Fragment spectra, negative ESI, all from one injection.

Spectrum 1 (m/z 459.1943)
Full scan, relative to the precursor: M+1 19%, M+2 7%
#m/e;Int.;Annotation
71.012;6;
88.039;78;
146.080;25;C6H12NO3-
218.102;100;C9H16NO5-
219.105;5;
240.084;7;C9H15NNaO5-
459.194;51;C18H32N2NaO10- (precursor)
Annotation: Composition C18H32N2NaO10-; not identified further. This ion alone may not settle the call. RT = 8.2 min Energy setting: 30.

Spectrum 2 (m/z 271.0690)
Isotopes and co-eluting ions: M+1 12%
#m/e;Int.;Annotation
116.049;13;
159.091;7;C10H11N2-
203.081;100;C11H11N2O2-
204.085;10;
225.063;29;C11H10N2NaO2-
271.069;7;C12H12N2NaO4- (precursor)
Annotation: Composition C12H12N2NaO4-; not identified further. Likely class: Indoles and derivatives. This ion alone may not settle the call. RT = 8.3 min Energy setting: 30.

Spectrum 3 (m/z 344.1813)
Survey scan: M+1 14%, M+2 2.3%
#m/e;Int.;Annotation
98.023;6;
130.085;29;
138.091;8;C8H12NO-
152.070;21;C8H10NO2-
211.144;6;C11H19N2O2-
221.165;9;C13H21N2O-
229.154;9;C11H21N2O3-
247.144;7;C14H19N2O2-
265.155;11;C14H21N2O3-
309.144;100;C15H21N2O5-
310.147;12;
326.171;45;C15H24N3O5-
327.174;4;
344.181;21;C15H26N3O6- (precursor)
Annotation: Ion C15H26N3O6-, likely [M-H]- of C15H27N3O6; structure open. Likely class: Polypeptides. RT = 8.4 min Energy setting: 30.
Possible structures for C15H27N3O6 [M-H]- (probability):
  Asp-Leu-Val, CC(C)CC(NC(=O)C(N)CC(=O)O)C(=O)NC(C(=O)O)C(C)C, p=8%
  Asp-Val-Ile, CCC(C)C(NC(=O)C(NC(=O)C(N)CC(=O)O)C(C)C)C(=O)O, p=7%
  Asp-Val-Leu, CC(C)CC(NC(=O)C(NC(=O)C(N)CC(=O)O)C(C)C)C(=O)O, p=6%
  Asp-Ile-Val, CCC(C)C(NC(=O)C(N)CC(=O)O)C(=O)NC(C(=O)O)C(C)C, p=4%
  something else, p=75%

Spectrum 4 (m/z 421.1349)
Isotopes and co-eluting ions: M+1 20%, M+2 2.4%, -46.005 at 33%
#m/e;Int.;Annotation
212.081;6;C12H10N3O-
255.087;100;C13H11N4O2-
256.091;9;
375.129;6;C17H19N4O6-
Annotation: Composition C18H21N4O8-; not identified further. Likely class: Pteridines and derivatives. RT = 8.4 min Energy setting: 30.

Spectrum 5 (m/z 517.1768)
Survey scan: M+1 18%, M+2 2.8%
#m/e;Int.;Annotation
96.007;31;
109.015;28;
114.018;29;
124.038;9;
130.085;24;
140.106;13;
149.033;9;
155.044;75;C6H7N2O3-
166.085;11;C9H12NO2-
168.029;11;C7H6NO4-
173.055;28;C6H9N2O4-
184.097;10;C9H14NO3-
210.076;100;C10H12NO4-
211.035;16;C8H7N2O5-
228.086;24;C10H14NO5-
252.060;9;C10H10N3O5-
270.072;28;C10H12N3O6-
307.092;26;C14H15N2O6-
325.102;44;C14H17N2O7-
368.073;7;
481.154;19;C20H25N4O10-
499.166;22;C20H27N4O11-
Annotation: Ion C20H29N4O12-, likely [M-H]- of C20H30N4O12; structure open. RT = 8.4 min Energy setting: 30.

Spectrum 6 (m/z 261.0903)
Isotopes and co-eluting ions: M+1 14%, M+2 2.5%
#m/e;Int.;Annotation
61.987;8;
69.885;4;
99.924;9;
112.039;3;
127.086;28;C6H11N2O-
128.033;3;
148.042;51;C5H10NO2S-
169.096;12;C8H13N2O2-
171.076;11;C7H11N2O3-
175.089;60;C7H15N2OS-
176.037;13;C6H10NO3S-
176.093;3;
187.096;8;C9H15O4-
213.086;16;C9H13N2O4-
217.100;13;C9H17N2O2S-
219.079;4;C8H15N2O3S-
261.090;100;C10H17N2O4S- (precursor)
Annotation: Composition C10H17N2O4S-; not identified further. Likely class: Carboxylic acids and derivatives. RT = 8.5 min Energy setting: 30.

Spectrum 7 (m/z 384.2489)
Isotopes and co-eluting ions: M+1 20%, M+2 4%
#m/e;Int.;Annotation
187.096;7;C9H15O4-
320.234;4;
338.244;100;C18H32N3O3-
339.247;16;
384.249;6;C19H34N3O5- (precursor)
Annotation: Composition C19H34N3O5-; not identified further. RT = 8.5 min Energy setting: 30.

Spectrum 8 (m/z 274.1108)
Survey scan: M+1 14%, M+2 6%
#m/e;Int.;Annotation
196.133;100;C11H18NO2-
197.136;10;
240.123;30;C12H18NO4-
274.111;10;C12H20NO4S- (precursor)
Annotation: Ion C12H20NO4S-, likely [M-H]- of C12H21NO4S; structure open. Likely class: Carboxylic acids and derivatives. RT = 8.6 min Energy setting: 30.

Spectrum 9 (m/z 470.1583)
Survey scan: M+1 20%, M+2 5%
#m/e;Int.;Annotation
74.023;10;
86.023;5;
99.055;5;
128.033;41;
143.044;65;C5H7N2O3-
146.044;7;
179.045;15;C8H7N2O3-
197.063;41;C10H13O2S-
210.087;18;C9H12N3O3-
254.077;27;C10H12N3O5-
272.088;100;C10H14N3O6-
273.091;7;
470.158;22;C20H28N3O8S- (precursor)
Annotation: Composition C20H28N3O8S-; not identified further. Likely class: Carboxylic acids and derivatives. RT = 9.0 min Energy setting: 30.

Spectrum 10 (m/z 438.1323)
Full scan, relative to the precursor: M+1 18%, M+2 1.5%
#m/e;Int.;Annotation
61.987;11;
74.023;6;
78.957;6;
100.002;38;
104.033;51;
117.032;4;
130.013;38;
180.113;7;C9H14N3O-
212.103;10;C9H14N3O3-
229.133;27;C14H17N2O-
242.113;17;C10H16N3O4-
255.113;16;C15H15N2O2-
330.144;8;C17H20N3O4-
360.155;100;C18H22N3O5-
361.159;11;
364.133;6;
394.141;14;C18H24N3O5S-
438.133;12;C19H24N3O7S- (precursor)
Annotation: Composition C19H24N3O7S-; not identified further. RT = 9.2 min Energy setting: 30.

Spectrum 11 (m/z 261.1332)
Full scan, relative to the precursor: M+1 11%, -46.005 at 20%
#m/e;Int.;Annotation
125.095;60;
187.096;100;C9H15O4-
188.099;6;
261.133;33;C12H21O6- (precursor)
Annotation: Best ion formula, uncertain: C12H21O6-. RT = 9.2 min Energy setting: 30.

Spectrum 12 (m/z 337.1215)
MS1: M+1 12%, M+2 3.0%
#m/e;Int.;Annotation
58.028;3;
98.059;9;
99.054;8;
123.054;3;
141.065;29;
147.043;18;C9H7O2-
147.057;6;
164.070;69;C9H10NO2-
165.073;6;
172.042;11;C7H10NO2S-
189.069;34;C7H13N2O2S-
203.117;9;C12H15N2O-
245.129;6;C14H17N2O2-
251.121;7;C13H19N2OS-
293.132;3;C15H21N2O2S-
337.121;100;C16H21N2O4S- (precursor)
Annotation: Composition C16H21N2O4S-; not identified further. Likely class: Carboxylic acids and derivatives. RT = 9.6 min Energy setting: 30.

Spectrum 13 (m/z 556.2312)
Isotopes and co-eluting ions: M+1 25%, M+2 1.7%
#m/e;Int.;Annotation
61.987;4;
74.023;8;
86.023;4;
99.055;5;
128.033;38;
143.044;62;C5H7N2O3-
146.044;6;C5H8NO4-
179.045;15;C8H7N2O3-
210.087;17;C9H12N3O3-
251.110;22;C14H19O2S-
254.077;24;C10H12N3O5-
272.088;100;C10H14N3O6-
273.091;7;
283.136;53;C15H23O3S-
284.139;5;
556.231;14;C25H38N3O9S- (precursor)
Annotation: Composition C25H38N3O9S-; not identified further. Likely class: Carboxylic acids and derivatives. RT = 9.9 min Energy setting: 30.

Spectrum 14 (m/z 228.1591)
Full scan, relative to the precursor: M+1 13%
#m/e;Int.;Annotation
59.012;1;
99.924;1;
167.142;17;C11H19O-
168.146;2;
184.169;1;C11H22NO-
210.148;4;C12H20NO2-
211.132;25;C12H19O3-
212.136;2;
228.159;100;C12H22NO3- (precursor)
Annotation: Ion C12H22NO3-, likely [M-H]- of C12H23NO3; structure open. Likely class: Fatty Acyls. RT = 10.0 min Energy setting: 30.
Possible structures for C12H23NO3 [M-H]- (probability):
  12-amino-12-oxododecanoic acid, NC(=O)CCCCCCCCCCC(=O)O (in silico), p=12%
  something else, p=88%

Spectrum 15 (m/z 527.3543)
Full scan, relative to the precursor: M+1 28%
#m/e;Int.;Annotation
74.005;7;
131.081;29;
156.076;4;C6H10N3O2-
173.103;50;C6H13N4O2-
192.048;8;
193.051;5;
201.134;25;C8H17N4O2-
226.129;4;
226.216;27;C14H28NO-
230.125;5;C8H16N5O3-
243.156;15;C9H19N6O2-
303.232;34;C20H31O2-
331.261;5;
336.264;4;C19H34N3O2-
411.333;8;
437.311;4;C23H41N4O4-
453.355;6;
455.322;22;C23H43N4O5-
456.324;5;
497.344;100;C24H45N6O5-
498.347;23;
527.354;93;C25H47N6O6- (precursor)
Annotation: Ion C25H47N6O6-, likely [M-H]- of C25H48N6O6; structure open. RT = 10.4 min Energy setting: 30.
Possible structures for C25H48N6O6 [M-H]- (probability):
  CCCCCCCCCCCCCC(=O)NC(CO)C(=O)NCC(=O)NC(CCCNC(=N)N)C(=O)O (in silico), p=8%
  CCCCCCCCCCCCCC(=O)NCC(=O)NC(CO)C(=O)NC(CCCNC(=N)N)C(=O)O (in silico), p=8%
  something else, p=84%

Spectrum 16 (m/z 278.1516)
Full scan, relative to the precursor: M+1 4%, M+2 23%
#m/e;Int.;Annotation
134.136;6;
181.156;6;
225.148;7;
242.175;100;C13H24NO3-
243.179;9;
Annotation: Ion C13H25ClNO3-, likely [M+Cl]- of C13H25NO3; structure open. Likely class: Fatty Acyls. This ion alone may not settle the call. RT = 10.4 min Energy setting: 30.

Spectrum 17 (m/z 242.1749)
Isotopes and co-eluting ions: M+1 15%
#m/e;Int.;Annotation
181.158;18;C12H21O-
224.164;4;C13H22NO2-
225.148;36;C13H21O3-
226.151;4;
242.175;100;C13H24NO3- (precursor)
Annotation: Ion C13H24NO3-, likely [M-H]- of C13H25NO3; structure open. Likely class: Fatty Acyls. RT = 10.4 min Energy setting: 30.
Possible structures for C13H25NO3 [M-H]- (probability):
  13-amino-13-oxotridecanoic acid, NC(=O)CCCCCCCCCCCC(=O)O (in silico), p=17%
  something else, p=83%

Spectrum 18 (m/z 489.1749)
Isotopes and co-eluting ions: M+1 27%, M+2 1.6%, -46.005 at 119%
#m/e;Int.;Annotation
59.012;11;
78.957;6;
85.028;18;
97.028;6;
119.048;7;
133.064;8;
163.039;17;C9H7O3-
283.109;7;
443.169;100;C24H27O8-
444.173;20;
Annotation: Composition C25H29O10-; not identified further. RT = 10.7 min Energy setting: 30.

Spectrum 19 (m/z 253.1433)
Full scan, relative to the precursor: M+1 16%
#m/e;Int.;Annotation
57.033;2;
191.143;27;C13H19O-
192.146;3;
209.153;11;C13H21O2-
235.132;13;C14H19O3-
236.135;2;
253.143;100;C14H21O4- (precursor)
Annotation: Ion C14H21O4-, likely [M-H]- of C14H22O4; structure open. RT = 10.8 min Energy setting: 30.

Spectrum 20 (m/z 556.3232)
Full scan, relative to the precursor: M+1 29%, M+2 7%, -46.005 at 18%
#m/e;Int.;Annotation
61.987;24;
224.068;11;C7H15NO5P-
271.227;100;C16H31O3-
272.230;10;
281.247;7;C18H33O2-
496.303;69;C23H47NO8P-
497.306;11;
Annotation: Composition C25H51NO10P-; not identified further. Likely class: Glycerophospholipids. RT = 10.9 min Energy setting: 30.

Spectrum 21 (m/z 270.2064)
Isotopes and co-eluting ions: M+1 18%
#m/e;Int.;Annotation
62.962;1;
209.190;23;C14H25O-
210.193;3;
226.217;1;C14H28NO-
252.195;4;C15H26NO2-
253.180;25;C15H25O3-
254.183;3;
270.206;100;C15H28NO3- (precursor)
Annotation: Ion C15H28NO3-, likely [M-H]- of C15H29NO3; structure open. Likely class: Fatty Acyls. RT = 11.1 min Energy setting: 30.
Possible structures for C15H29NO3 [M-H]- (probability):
  15-amino-15-oxopentadecanoic acid, NC(=O)CCCCCCCCCCCCCC(=O)O (in silico), p=20%
  something else, p=80%

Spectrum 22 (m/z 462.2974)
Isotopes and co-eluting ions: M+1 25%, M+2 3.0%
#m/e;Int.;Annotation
78.957;33;
140.010;25;C2H7NO4P-
152.994;3;C3H6O5P-
196.036;39;C5H11NO5P-
265.253;17;C18H33O-
266.256;2;
401.245;5;C21H38O5P-
462.297;100;C23H45NO6P- (precursor)
Annotation: Composition C23H45NO6P-; not identified further. Likely class: Glycerophospholipids. RT = 11.1 min Energy setting: 30.

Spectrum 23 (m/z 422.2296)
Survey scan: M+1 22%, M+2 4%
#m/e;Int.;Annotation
78.957;4;
196.036;9;C5H11NO5P-
225.185;100;C14H25O2-
226.188;9;
422.229;20;C19H37NO7P- (precursor)
Annotation: Level 3: LPE 14:1 | C19H38NO7P | [M-H]-. The chain is known only by its carbons and double bonds. RT = 11.1 min Energy setting: 30.

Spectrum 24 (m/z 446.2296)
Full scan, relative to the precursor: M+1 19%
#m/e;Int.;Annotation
59.012;5;
78.957;5;
140.010;6;C2H7NO4P-
149.059;7;C9H9O2-
150.063;5;
156.995;11;
196.036;19;C5H11NO5P-
214.047;5;C5H13NO6P-
249.185;100;C16H25O2-
250.188;12;
446.230;25;C21H37NO7P- (precursor)
Annotation: [M-H]- of LPE 16:3, C21H38NO7P (rule-based lipid annotation). Double-bond position and branching are not determined. RT = 11.2 min Energy setting: 30.

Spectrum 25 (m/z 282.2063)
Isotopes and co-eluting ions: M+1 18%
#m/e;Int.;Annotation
238.216;100;C15H28NO-
239.220;13;
282.206;31;C16H28NO3- (precursor)
Annotation: Ion C16H28NO3-, likely [M-H]- of C16H29NO3; structure open. RT = 11.2 min Energy setting: 30.

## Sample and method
Source: Homo sapiens
Strain: RKO
Time: 72 h pyruvate deprivation
Method: negative mode, HSS T3 reversed phase
Material: colorectal cancer cells
Genotype: wild type (negative control shRNA)
Treatment: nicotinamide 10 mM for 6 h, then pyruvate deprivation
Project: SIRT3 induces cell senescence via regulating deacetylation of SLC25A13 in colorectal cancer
